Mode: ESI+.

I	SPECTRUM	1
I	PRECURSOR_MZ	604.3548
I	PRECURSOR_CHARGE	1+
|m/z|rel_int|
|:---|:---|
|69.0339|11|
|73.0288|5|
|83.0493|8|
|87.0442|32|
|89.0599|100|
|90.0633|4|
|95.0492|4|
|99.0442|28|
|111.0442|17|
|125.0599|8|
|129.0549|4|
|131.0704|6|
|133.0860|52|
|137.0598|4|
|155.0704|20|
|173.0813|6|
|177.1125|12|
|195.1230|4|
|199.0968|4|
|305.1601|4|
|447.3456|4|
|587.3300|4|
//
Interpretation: C26H54NO14+; most likely C26H50O14 as [M+NH4]+. No structure assigned. RT = 2.1 min.
Peaks:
  305.1601 C14H25O7+
  177.1125 C8H17O4+
  173.0813 C8H13O4+
  155.0704 C8H11O3+
  137.0598 C8H9O2+
  133.0860 C6H13O3+
  131.0704 C6H11O3+
  129.0549 C6H9O3+
  125.0599 C7H9O2+
  111.0442 C6H7O2+
  99.0442 C5H7O2+
  89.0599 C4H9O2+
  87.0442 C4H7O2+
  83.0493 C5H7O+
  73.0288 C3H5O2+
  69.0339 C4H5O+

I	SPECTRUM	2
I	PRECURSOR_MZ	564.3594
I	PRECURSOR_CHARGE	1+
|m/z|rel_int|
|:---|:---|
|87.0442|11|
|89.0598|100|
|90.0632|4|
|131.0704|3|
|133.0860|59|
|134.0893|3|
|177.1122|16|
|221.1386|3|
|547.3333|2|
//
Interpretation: [M+NH4]+ of dodecaethylene glycol (C24H50O13); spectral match. OCCOCCOCCOCCOCCOCCOCCOCCOCCOCCOCCOCCO. Class: Organic oxygen compounds / Organooxygen compounds. RT = 2.1 min.
Peaks:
  547.3333 C24H51O13+ loss of NH3
  221.1386 C10H21O5+ (piece *CCOCCOCCOCCOCCO)
  177.1122 C8H17O4+ (piece *CCOCCOCCOCCO)
  133.0860 C6H13O3+ (piece *CCOCCOCCO)
  131.0704 C6H11O3+
  89.0598 C4H9O2+ (piece *CCOCCO)
  87.0442 C4H7O2+

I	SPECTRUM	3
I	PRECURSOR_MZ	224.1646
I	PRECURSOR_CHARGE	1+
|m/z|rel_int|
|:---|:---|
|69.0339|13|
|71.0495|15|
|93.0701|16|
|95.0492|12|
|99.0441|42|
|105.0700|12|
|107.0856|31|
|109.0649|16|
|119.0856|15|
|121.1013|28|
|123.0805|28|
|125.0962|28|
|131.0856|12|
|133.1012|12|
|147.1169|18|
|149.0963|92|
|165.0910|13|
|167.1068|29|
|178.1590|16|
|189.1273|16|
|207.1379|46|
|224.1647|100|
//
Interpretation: Ion formula C13H22NO2+; adduct and structure open. RT = 2.1 min.
Peaks:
  224.1647 C13H22NO2+ (precursor)
  207.1379 C13H19O2+ loss of NH3
  189.1273 C13H17O+ loss of H2O + NH3
  178.1590 C12H20N+ loss of CH2O2
  167.1068 C10H15O2+ loss of C3H7N
  165.0910 C10H13O2+ loss of C3H9N
  149.0963 C10H13O+ loss of C3H9NO
  147.1169 C11H15+ loss of C2H7NO2
  133.1012 C10H13+ loss of C3H9NO2
  131.0856 C10H11+ loss of C3H11NO2
  125.0962 C8H13O+ loss of C5H9NO
  123.0805 C8H11O+
  121.1013 C9H13+
  119.0856 C9H11+
  109.0649 C7H9O+
  107.0856 C8H11+
  105.0700 C8H9+
  99.0441 C5H7O2+
  95.0492 C6H7O+
  93.0701 C7H9+
  71.0495 C4H7O+
  69.0339 C4H5O+

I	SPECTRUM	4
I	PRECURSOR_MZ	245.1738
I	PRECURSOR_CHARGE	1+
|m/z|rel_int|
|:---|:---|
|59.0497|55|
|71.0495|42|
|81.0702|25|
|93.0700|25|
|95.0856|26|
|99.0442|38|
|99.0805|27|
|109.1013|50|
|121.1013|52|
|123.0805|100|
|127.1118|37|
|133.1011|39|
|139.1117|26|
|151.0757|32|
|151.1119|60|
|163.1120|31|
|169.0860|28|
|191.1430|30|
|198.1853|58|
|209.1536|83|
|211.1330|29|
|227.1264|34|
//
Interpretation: C13H25O4+; most likely C13H24O4 as [M+H]+. No structure assigned. RT = 2.1 min.
Peaks:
  211.1330 C12H19O3+ loss of CH6O
  209.1536 C13H21O2+ loss of 2 H2O
  191.1430 C13H19O+ loss of 3 H2O
  163.1120 C11H15O+ loss of C2H10O3
  151.1119 C10H15O+ loss of C3H10O3
  139.1117 C9H15O+
  133.1011 C10H13+
  127.1118 C8H15O+
  123.0805 C8H11O+
  121.1013 C9H13+
  109.1013 C8H13+
  99.0805 C6H11O+
  99.0442 C5H7O2+
  95.0856 C7H11+
  93.0700 C7H9+
  81.0702 C6H9+
  71.0495 C4H7O+
  59.0497 C3H7O+

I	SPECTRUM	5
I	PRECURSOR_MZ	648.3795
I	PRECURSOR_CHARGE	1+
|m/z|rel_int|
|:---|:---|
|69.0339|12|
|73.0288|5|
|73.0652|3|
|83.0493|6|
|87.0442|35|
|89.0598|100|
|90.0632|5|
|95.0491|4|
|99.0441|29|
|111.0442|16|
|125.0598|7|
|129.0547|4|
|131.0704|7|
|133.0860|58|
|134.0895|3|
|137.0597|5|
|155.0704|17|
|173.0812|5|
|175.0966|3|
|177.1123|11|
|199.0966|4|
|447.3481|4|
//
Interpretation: C28H58NO15+; most likely C28H54O15 as [M+NH4]+. No structure assigned. RT = 2.1 min.
Structure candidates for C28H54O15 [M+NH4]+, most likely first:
  OCCOCCOCCOCCOCCOCCOC1COC2C(OCCOCCOCCOCCOCCO)COC12 (in silico): 0.14
  other: 0.86
Peaks:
  177.1123 C8H17O4+
  173.0812 C8H13O4+
  155.0704 C8H11O3+
  137.0597 C8H9O2+
  133.0860 C6H13O3+
  131.0704 C6H11O3+
  129.0547 C6H9O3+
  125.0598 C7H9O2+
  111.0442 C6H7O2+
  99.0441 C5H7O2+
  89.0598 C4H9O2+
  87.0442 C4H7O2+
  83.0493 C5H7O+
  73.0288 C3H5O2+
  69.0339 C4H5O+

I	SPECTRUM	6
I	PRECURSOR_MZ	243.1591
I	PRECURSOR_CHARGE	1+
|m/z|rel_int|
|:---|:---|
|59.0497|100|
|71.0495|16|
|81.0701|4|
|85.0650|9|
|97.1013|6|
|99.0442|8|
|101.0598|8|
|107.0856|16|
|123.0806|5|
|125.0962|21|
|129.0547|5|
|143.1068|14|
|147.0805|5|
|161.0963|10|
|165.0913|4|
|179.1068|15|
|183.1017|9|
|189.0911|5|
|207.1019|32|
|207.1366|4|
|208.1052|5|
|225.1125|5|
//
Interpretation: Ion formula C13H23O4+; adduct and structure open. RT = 2.1 min.
Peaks:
  183.1017 C10H15O3+ loss of C3H8O
  179.1068 C11H15O2+ loss of C2H8O2
  165.0913 C10H13O2+ loss of C3H10O2
  161.0963 C11H13O+ loss of C2H10O3
  147.0805 C10H11O+ loss of C3H12O3
  143.1068 C8H15O2+
  129.0547 C6H9O3+
  125.0962 C8H13O+
  123.0806 C8H11O+
  107.0856 C8H11+
  101.0598 C5H9O2+
  99.0442 C5H7O2+
  97.1013 C7H13+
  85.0650 C5H9O+
  81.0701 C6H9+
  71.0495 C4H7O+
  59.0497 C3H7O+

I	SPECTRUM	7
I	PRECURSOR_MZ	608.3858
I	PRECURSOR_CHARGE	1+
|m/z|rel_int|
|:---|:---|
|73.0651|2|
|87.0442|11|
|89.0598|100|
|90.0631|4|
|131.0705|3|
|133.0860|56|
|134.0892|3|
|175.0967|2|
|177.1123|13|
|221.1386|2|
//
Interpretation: Formula C26H54O14, ion [M+NH4]+. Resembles HO-PEG13-OH (OCCOCCOCCOCCOCCOCCOCCOCCOCCOCCOCCOCCOCCO) but not peak for peak; possibly an isomer. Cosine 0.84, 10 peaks. RT = 2.1 min.
Peaks:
  221.1386 C10H21O5+
  177.1123 C8H17O4+
  133.0860 C6H13O3+
  89.0598 C4H9O2+
  87.0442 C4H7O2+
  73.0651 C4H9O+

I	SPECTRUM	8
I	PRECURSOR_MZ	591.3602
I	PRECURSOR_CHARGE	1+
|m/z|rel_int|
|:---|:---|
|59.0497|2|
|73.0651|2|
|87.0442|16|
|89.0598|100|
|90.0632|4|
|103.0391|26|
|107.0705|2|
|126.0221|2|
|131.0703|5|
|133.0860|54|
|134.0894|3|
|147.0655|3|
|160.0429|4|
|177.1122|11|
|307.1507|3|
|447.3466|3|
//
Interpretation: Level 3: C26H54O14 | [M+H]+ | HO-PEG13-OH or isomer | OCCOCCOCCOCCOCCOCCOCCOCCOCCOCCOCCOCCOCCO. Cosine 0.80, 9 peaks. RT = 2.1 min.
Peaks:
  177.1122 C8H17O4+
  133.0860 C6H13O3+
  131.0703 C6H11O3+
  89.0598 C4H9O2+
  87.0442 C4H7O2+

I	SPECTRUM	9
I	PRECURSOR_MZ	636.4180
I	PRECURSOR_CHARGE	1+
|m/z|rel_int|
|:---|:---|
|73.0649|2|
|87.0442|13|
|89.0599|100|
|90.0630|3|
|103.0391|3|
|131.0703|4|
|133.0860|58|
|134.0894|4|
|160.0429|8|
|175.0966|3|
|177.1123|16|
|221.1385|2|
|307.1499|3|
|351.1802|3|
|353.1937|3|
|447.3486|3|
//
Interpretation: C28H62NO14+; most likely C28H58O14 as [M+NH4]+. No structure assigned. Likely class: Organooxygen compounds. RT = 2.1 min.
Structure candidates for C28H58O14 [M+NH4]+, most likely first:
  CCOCCOCCOCCOCCOCCOCCOCCOCCOCCOCCOCCOCCOCCO: 0.19
  OCCOCCOCCOCCOCCOCCOCCCCOCCOCCOCCOCCOCCOCCO (in silico): 0.13
  other: 0.68
Peaks:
  177.1123 C8H17O4+
  133.0860 C6H13O3+
  89.0599 C4H9O2+
  87.0442 C4H7O2+

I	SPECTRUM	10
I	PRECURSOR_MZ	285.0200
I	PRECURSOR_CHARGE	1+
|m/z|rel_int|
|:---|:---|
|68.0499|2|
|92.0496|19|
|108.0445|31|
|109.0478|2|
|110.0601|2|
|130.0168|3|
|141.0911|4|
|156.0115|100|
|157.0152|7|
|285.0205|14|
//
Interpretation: C10H9ClN4O2S, seen as [M+H]+. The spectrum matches Sulfachloropyridazine, Nc1ccc(S(=O)(=O)Nc2ccc(Cl)nn2)cc1 (MSI level 2). The isomer Sulfaclozine (Nc1ccc(S(=O)(=O)Nc2cncc(Cl)n2)cc1) fits about as well. Compound class: Benzenoids / Benzene and substituted derivatives. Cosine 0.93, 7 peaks. RT = 2.1 min.
Peaks:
  285.0205 C10H10ClN4O2S+ (precursor)
  156.0115 C6H6NO2S+
  130.0168 C4H5ClN3+
  110.0601 C6H8NO+
  108.0445 C6H6NO+
  92.0496 C6H6N+
  68.0499 C4H6N+

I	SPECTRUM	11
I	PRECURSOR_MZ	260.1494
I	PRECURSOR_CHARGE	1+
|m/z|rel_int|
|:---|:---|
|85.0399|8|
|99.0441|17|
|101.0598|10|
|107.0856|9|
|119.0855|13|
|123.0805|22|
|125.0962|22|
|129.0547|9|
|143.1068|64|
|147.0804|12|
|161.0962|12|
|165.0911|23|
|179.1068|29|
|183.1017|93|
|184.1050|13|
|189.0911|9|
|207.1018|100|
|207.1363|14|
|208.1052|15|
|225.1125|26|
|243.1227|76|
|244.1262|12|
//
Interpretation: Ion formula C12H22NO5+; adduct and structure open. RT = 2.1 min.
Peaks:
  243.1227 C12H19O5+ loss of NH3
  225.1125 C12H17O4+ loss of H2O + NH3
  207.1018 C12H15O3+ loss of 2 H2O + NH3
  189.0911 C12H13O2+ loss of H9NO3
  183.1017 C10H15O3+ loss of C2H7NO2
  179.1068 C11H15O2+ loss of CH7NO3
  165.0911 C10H13O2+ loss of C2H9NO3
  161.0962 C11H13O+ loss of CH9NO4
  147.0804 C10H11O+
  143.1068 C8H15O2+
  129.0547 C6H9O3+
  125.0962 C8H13O+
  123.0805 C8H11O+
  119.0855 C9H11+
  107.0856 C8H11+
  101.0598 C5H9O2+
  99.0441 C5H7O2+

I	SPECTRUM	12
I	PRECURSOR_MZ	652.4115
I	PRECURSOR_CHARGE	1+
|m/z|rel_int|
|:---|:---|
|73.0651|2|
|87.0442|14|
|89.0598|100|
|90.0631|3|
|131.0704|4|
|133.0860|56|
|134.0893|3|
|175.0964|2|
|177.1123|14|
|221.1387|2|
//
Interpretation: Formula C28H58O15, ion [M+NH4]+. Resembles HO-PEG14-OH (OCCOCCOCCOCCOCCOCCOCCOCCOCCOCCOCCOCCOCCOCCO) but not peak for peak; possibly an isomer. RT = 2.2 min.
Peaks:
  221.1387 C10H21O5+
  177.1123 C8H17O4+
  175.0964 C8H15O4+
  133.0860 C6H13O3+
  131.0704 C6H11O3+
  89.0598 C4H9O2+
  87.0442 C4H7O2+
  73.0651 C4H9O+

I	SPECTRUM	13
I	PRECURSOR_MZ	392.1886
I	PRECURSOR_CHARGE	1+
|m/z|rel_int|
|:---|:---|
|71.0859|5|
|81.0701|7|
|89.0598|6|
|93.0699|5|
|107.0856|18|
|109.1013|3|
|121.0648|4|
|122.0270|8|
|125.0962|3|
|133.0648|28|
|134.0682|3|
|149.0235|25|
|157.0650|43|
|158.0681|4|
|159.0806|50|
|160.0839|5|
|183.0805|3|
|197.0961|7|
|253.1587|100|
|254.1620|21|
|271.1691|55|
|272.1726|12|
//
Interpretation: Ion formula C21H30NO4S+; adduct and structure open. Likely class: Steroids and steroid derivatives. RT = 2.2 min.
Peaks:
  271.1691 C18H23O2+
  253.1587 C18H21O+
  197.0961 C14H13O+
  159.0806 C11H11O+
  157.0650 C11H9O+
  149.0235 C8H5O3+
  133.0648 C9H9O+
  122.0270 C3H8NO2S+
  107.0856 C8H11+
  93.0699 C7H9+
  81.0701 C6H9+
  71.0859 C5H11+

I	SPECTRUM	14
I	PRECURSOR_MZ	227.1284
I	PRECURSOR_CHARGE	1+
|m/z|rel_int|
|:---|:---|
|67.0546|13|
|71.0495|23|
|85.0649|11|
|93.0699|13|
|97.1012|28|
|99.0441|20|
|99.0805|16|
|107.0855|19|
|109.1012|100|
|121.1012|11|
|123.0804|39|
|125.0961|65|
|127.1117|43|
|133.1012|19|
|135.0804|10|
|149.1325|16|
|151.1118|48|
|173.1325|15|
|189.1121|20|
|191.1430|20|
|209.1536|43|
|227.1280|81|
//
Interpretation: Ion formula C12H19O4+; adduct and structure open. May be an in-source fragment. RT = 2.2 min.
Peaks:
  227.1280 C12H19O4+ (precursor)
  189.1121 C9H17O4+ loss of C3H2
  151.1118 C10H15O+ loss of C2H4O3
  149.1325 C11H17+ loss of CH2O4
  135.0804 C9H11O+ loss of C3H8O3
  133.1012 C10H13+ loss of C2H6O4
  127.1117 C8H15O+
  125.0961 C8H13O+
  123.0804 C8H11O+
  121.1012 C9H13+
  109.1012 C8H13+
  107.0855 C8H11+
  99.0805 C6H11O+
  99.0441 C5H7O2+
  97.1012 C7H13+
  93.0699 C7H9+
  85.0649 C5H9O+
  71.0495 C4H7O+
  67.0546 C5H7+

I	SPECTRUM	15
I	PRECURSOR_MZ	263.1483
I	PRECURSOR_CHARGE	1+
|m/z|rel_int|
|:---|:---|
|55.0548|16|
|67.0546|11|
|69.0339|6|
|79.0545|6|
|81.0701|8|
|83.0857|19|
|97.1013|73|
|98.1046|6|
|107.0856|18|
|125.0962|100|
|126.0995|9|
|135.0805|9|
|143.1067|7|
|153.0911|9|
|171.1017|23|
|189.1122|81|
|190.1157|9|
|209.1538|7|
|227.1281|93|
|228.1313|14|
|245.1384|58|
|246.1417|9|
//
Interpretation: [M+H]+ of C12H22O6. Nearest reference: MG 9:1;O2; the fit is partial. Compound class: monoacylglycerol. RT = 2.2 min.
Peaks:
  245.1384 C12H21O5+ loss of H2O
  227.1281 C12H19O4+ loss of 2 H2O
  189.1122 C9H17O4+ loss of C3H6O2
  171.1017 C9H15O3+ loss of C3H8O3
  153.0911 C9H13O2+
  143.1067 C8H15O2+
  135.0805 C9H11O+
  125.0962 C8H13O+
  107.0856 C8H11+
  97.1013 C7H13+
  83.0857 C6H11+
  81.0701 C6H9+
  79.0545 C6H7+
  69.0339 C4H5O+
  67.0546 C5H7+
  55.0548 C4H7+

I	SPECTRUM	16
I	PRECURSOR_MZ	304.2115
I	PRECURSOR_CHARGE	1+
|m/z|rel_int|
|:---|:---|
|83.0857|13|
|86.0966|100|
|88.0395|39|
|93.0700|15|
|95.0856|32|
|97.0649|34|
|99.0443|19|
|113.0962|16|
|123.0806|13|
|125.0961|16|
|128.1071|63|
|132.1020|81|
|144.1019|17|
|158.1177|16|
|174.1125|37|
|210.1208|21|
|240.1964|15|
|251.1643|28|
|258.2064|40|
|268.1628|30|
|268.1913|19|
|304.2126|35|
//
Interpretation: C15H30NO5+; most likely C15H29NO5 as [M+H]+. No structure assigned. Likely class: Carboxylic acids and derivatives. RT = 2.3 min.
Peaks:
  304.2126 C15H30NO5+ (precursor)
  268.1913 C15H26NO3+ loss of 2 H2O
  258.2064 C14H28NO3+ loss of CH2O2
  251.1643 C15H23O3+ loss of 2 H2O + NH3
  240.1964 C14H26NO2+ loss of CH2O2 + H2O
  174.1125 C8H16NO3+
  158.1177 C8H16NO2+
  144.1019 C7H14NO2+
  132.1020 C6H14NO2+
  128.1071 C7H14NO+
  125.0961 C8H13O+
  123.0806 C8H11O+
  113.0962 C7H13O+
  99.0443 C5H7O2+
  97.0649 C6H9O+
  95.0856 C7H11+
  93.0700 C7H9+
  88.0395 C3H6NO2+
  86.0966 C5H12N+
  83.0857 C6H11+

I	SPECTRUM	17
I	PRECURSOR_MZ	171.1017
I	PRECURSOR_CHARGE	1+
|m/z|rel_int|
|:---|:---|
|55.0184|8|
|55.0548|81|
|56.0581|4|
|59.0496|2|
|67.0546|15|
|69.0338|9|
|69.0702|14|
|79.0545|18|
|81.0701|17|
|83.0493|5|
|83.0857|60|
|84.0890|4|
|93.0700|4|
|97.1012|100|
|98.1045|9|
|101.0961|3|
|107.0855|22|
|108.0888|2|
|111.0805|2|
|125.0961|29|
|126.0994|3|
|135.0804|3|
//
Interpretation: Ion formula C9H15O3+; adduct and structure open. Likely class: Lactones. RT = 2.3 min.
Peaks:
  125.0961 C8H13O+ loss of CH2O2
  107.0855 C8H11+ loss of CH2O2 + H2O
  97.1012 C7H13+ loss of C2H2O3
  93.0700 C7H9+ loss of C2H6O3
  83.0857 C6H11+ loss of C3H4O3
  83.0493 C5H7O+ loss of C4H8O2
  81.0701 C6H9+ loss of C3H6O3
  79.0545 C6H7+ loss of C3H8O3
  69.0702 C5H9+
  69.0338 C4H5O+
  67.0546 C5H7+
  55.0548 C4H7+
  55.0184 C3H3O+

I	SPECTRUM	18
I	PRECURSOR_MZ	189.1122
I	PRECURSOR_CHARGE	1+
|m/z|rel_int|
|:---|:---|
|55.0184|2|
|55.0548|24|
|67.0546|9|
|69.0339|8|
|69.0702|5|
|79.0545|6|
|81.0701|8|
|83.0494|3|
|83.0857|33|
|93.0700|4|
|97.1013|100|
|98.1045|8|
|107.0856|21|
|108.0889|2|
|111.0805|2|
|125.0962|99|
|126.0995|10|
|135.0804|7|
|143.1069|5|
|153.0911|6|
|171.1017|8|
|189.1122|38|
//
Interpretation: C9H17O4+; most likely C9H16O4 as [M+H]+. No structure assigned. Likely class: Fatty Acyls. RT = 2.3 min.
Structure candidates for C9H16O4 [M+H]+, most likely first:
  Azelaic acid, O=C(O)CCCCCCCC(=O)O: 0.26
  3-ethylheptanedioic acid, CCC(CCCC(=O)O)CC(=O)O: 0.03
  3,4-dimethylheptanedioic acid, CC(CCC(=O)O)C(C)CC(=O)O: 0.03
  other: 0.68
Peaks:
  189.1122 C9H17O4+ (precursor)
  171.1017 C9H15O3+ loss of H2O
  153.0911 C9H13O2+ loss of 2 H2O
  143.1069 C8H15O2+ loss of CH2O2
  135.0804 C9H11O+ loss of 3 H2O
  125.0962 C8H13O+ loss of CH2O2 + H2O
  107.0856 C8H11+ loss of CH6O4
  97.1013 C7H13+ loss of C2H4O4
  83.0857 C6H11+
  81.0701 C6H9+
  79.0545 C6H7+
  69.0702 C5H9+
  69.0339 C4H5O+
  67.0546 C5H7+
  55.0548 C4H7+

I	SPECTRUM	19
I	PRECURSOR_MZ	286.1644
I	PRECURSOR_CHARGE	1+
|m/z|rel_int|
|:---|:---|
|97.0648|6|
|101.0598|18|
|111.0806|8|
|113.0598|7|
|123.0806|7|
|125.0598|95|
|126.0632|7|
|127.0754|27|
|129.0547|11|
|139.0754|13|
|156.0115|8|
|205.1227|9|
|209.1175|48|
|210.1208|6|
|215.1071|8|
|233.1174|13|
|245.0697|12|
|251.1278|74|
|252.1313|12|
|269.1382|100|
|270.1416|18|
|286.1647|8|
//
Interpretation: C14H24NO5+; most likely C14H20O5 as [M+NH4]+. No structure assigned. RT = 2.3 min.
Structure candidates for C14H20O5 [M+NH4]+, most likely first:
  CC1(C2CCC(C3(C)CCC(=O)O3)O2)CCC(=O)O1: 0.47
  other: 0.53
Peaks:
  286.1647 C14H24NO5+ (precursor)
  269.1382 C14H21O5+ loss of NH3
  251.1278 C14H19O4+ loss of H2O + NH3
  233.1174 C14H17O3+ loss of 2 H2O + NH3
  215.1071 C14H15O2+ loss of H9NO3
  209.1175 C12H17O3+ loss of C2H7NO2
  205.1227 C13H17O2+ loss of CH7NO3
  139.0754 C8H11O2+
  129.0547 C6H9O3+
  127.0754 C7H11O2+
  125.0598 C7H9O2+
  123.0806 C8H11O+
  113.0598 C6H9O2+
  111.0806 C7H11O+
  101.0598 C5H9O2+
  97.0648 C6H9O+

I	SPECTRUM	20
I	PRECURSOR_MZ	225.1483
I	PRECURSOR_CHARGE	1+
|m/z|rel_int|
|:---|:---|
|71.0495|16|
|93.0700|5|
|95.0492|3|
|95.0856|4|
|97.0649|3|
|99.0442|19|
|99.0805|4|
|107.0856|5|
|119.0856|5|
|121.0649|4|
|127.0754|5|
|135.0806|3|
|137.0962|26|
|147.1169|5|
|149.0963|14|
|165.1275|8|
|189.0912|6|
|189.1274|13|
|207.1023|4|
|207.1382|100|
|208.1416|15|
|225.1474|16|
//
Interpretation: Ion formula C13H21O3+; adduct and structure open. RT = 2.4 min.
Peaks:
  225.1474 C13H21O3+ (precursor)
  207.1382 C13H19O2+ loss of H2O
  189.1274 C13H17O+ loss of 2 H2O
  165.1275 C11H17O+ loss of C2H4O2
  149.0963 C10H13O+ loss of C3H8O2
  147.1169 C11H15+ loss of C2H6O3
  137.0962 C9H13O+ loss of C4H8O2
  127.0754 C7H11O2+ loss of C6H10O
  119.0856 C9H11+
  107.0856 C8H11+
  99.0442 C5H7O2+
  95.0856 C7H11+
  93.0700 C7H9+
  71.0495 C4H7O+

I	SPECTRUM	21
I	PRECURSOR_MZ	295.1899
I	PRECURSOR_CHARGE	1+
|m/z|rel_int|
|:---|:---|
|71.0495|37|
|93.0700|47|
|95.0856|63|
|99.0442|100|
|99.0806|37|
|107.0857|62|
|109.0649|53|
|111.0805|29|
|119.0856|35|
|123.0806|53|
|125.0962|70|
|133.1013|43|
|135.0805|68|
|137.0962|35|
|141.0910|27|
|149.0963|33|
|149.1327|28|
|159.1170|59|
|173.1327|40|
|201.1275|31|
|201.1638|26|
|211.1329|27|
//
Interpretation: C17H27O4+; most likely C17H26O4 as [M+H]+. No structure assigned. RT = 2.4 min.
Peaks:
  211.1329 C12H19O3+ loss of C5H8O
  201.1638 C15H21+ loss of C2H6O4
  201.1275 C14H17O+ loss of C3H10O3
  173.1327 C13H17+
  159.1170 C12H15+
  149.1327 C11H17+
  149.0963 C10H13O+
  141.0910 C8H13O2+
  137.0962 C9H13O+
  135.0805 C9H11O+
  133.1013 C10H13+
  125.0962 C8H13O+
  123.0806 C8H11O+
  119.0856 C9H11+
  111.0805 C7H11O+
  109.0649 C7H9O+
  107.0857 C8H11+
  99.0806 C6H11O+
  99.0442 C5H7O2+
  95.0856 C7H11+
  93.0700 C7H9+
  71.0495 C4H7O+

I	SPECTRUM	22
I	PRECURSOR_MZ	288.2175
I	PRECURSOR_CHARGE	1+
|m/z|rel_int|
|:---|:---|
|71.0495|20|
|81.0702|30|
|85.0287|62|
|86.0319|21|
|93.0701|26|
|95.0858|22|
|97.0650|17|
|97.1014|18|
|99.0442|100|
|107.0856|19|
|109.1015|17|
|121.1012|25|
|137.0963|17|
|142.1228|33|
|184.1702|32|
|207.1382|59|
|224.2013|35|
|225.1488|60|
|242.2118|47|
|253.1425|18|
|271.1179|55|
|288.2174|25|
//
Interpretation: Ion formula C15H30NO4+; adduct and structure open. RT = 2.4 min.
Peaks:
  288.2174 C15H30NO4+ (precursor)
  242.2118 C14H28NO2+ loss of CH2O2
  225.1488 C13H21O3+ loss of C2H9NO
  224.2013 C14H26NO+ loss of CH2O2 + H2O
  207.1382 C13H19O2+ loss of C2H11NO2
  184.1702 C11H22NO+
  142.1228 C8H16NO+
  137.0963 C9H13O+
  121.1012 C9H13+
  109.1015 C8H13+
  107.0856 C8H11+
  99.0442 C5H7O2+
  97.1014 C7H13+
  97.0650 C6H9O+
  95.0858 C7H11+
  93.0701 C7H9+
  85.0287 C4H5O2+
  81.0702 C6H9+
  71.0495 C4H7O+

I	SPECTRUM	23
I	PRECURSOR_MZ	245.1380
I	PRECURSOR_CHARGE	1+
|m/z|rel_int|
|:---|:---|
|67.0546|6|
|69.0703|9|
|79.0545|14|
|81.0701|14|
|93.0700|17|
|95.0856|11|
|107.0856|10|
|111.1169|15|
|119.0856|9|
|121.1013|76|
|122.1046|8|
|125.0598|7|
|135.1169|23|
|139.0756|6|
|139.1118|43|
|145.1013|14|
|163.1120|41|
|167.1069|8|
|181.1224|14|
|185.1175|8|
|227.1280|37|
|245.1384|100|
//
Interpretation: C12H21O5+; most likely C12H20O5 as [M+H]+. No structure assigned. RT = 2.4 min.
Structure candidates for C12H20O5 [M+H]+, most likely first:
  Pandangolide 1a, CC1CCCCCC(O)C(=O)C(O)CC(=O)O1: 0.09
  6-[5-(carboxymethyl)oxolan-2-yl]hexanoic acid, O=C(O)CCCCCC1CCC(CC(=O)O)O1: 0.05
  O=C(O)CCCCCCCC1OC(=O)CC1O: 0.03
  other: 0.83
Peaks:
  245.1384 C12H21O5+ (precursor)
  227.1280 C12H19O4+ loss of H2O
  185.1175 C10H17O3+ loss of C2H4O2
  181.1224 C11H17O2+ loss of CH2O2 + H2O
  167.1069 C10H15O2+ loss of C2H6O3
  163.1120 C11H15O+ loss of CH6O4
  145.1013 C11H13+
  139.1118 C9H15O+
  139.0756 C8H11O2+
  135.1169 C10H15+
  125.0598 C7H9O2+
  121.1013 C9H13+
  119.0856 C9H11+
  111.1169 C8H15+
  107.0856 C8H11+
  95.0856 C7H11+
  93.0700 C7H9+
  81.0701 C6H9+
  79.0545 C6H7+
  69.0703 C5H9+
  67.0546 C5H7+

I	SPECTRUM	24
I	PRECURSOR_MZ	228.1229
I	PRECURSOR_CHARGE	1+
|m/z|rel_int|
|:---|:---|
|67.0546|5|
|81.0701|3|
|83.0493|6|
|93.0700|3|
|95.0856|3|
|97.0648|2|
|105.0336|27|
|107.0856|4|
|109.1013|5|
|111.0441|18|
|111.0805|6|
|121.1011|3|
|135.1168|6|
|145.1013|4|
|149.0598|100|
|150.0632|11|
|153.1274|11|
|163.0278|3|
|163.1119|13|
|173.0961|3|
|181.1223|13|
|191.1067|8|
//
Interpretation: C11H18NO4+; most likely C11H14O4 as [M+NH4]+. No structure assigned. Likely class: Benzene and substituted derivatives. RT = 2.5 min.
Structure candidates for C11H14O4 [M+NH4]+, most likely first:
  2-(2-Hydroxyethoxy)ethyl benzoate, O=C(OCCOCCO)c1ccccc1: 0.44
  other: 0.56
Peaks:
  153.1274 C10H17O+ loss of CHNO3
  149.0598 C9H9O2+ loss of C2H9NO2
  135.1168 C10H15+ loss of CH3NO4
  111.0805 C7H11O+
  111.0441 C6H7O2+
  109.1013 C8H13+
  105.0336 C7H5O+
  83.0493 C5H7O+
  67.0546 C5H7+

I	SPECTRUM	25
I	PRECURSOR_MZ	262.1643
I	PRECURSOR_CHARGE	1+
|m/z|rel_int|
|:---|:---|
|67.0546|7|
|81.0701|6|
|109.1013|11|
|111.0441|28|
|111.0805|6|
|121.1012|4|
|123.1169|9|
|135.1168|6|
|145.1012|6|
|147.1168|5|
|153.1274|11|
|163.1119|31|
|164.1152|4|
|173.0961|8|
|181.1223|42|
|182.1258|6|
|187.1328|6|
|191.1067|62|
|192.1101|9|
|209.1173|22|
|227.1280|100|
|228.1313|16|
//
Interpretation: C12H24NO5+; most likely C12H20O5 as [M+NH4]+. No structure assigned. RT = 2.5 min.
Structure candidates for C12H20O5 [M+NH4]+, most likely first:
  4-Oxododecanedioic acid, O=C(O)CCCCCCCC(=O)CCC(=O)O: 0.30
  6-Oxododecanedioic acid, O=C(O)CCCCCC(=O)CCCCC(=O)O: 0.04
  other: 0.66
Peaks:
  227.1280 C12H19O4+ loss of H2O + NH3
  209.1173 C12H17O3+ loss of 2 H2O + NH3
  191.1067 C12H15O2+ loss of H9NO3
  187.1328 C10H19O3+ loss of C2H5NO2
  181.1223 C11H17O2+ loss of CH7NO3
  173.0961 C12H13O+ loss of H11NO4
  163.1119 C11H15O+ loss of CH9NO4
  153.1274 C10H17O+
  147.1168 C11H15+
  145.1012 C11H13+
  135.1168 C10H15+
  123.1169 C9H15+
  121.1012 C9H13+
  111.0805 C7H11O+
  111.0441 C6H7O2+
  109.1013 C8H13+
  81.0701 C6H9+
  67.0546 C5H7+

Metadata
Source: Homo sapiens
MS platform: Q Exactive
Material: feces
Method: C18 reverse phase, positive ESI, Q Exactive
Extract: ethanol-water (9:1)
Accession: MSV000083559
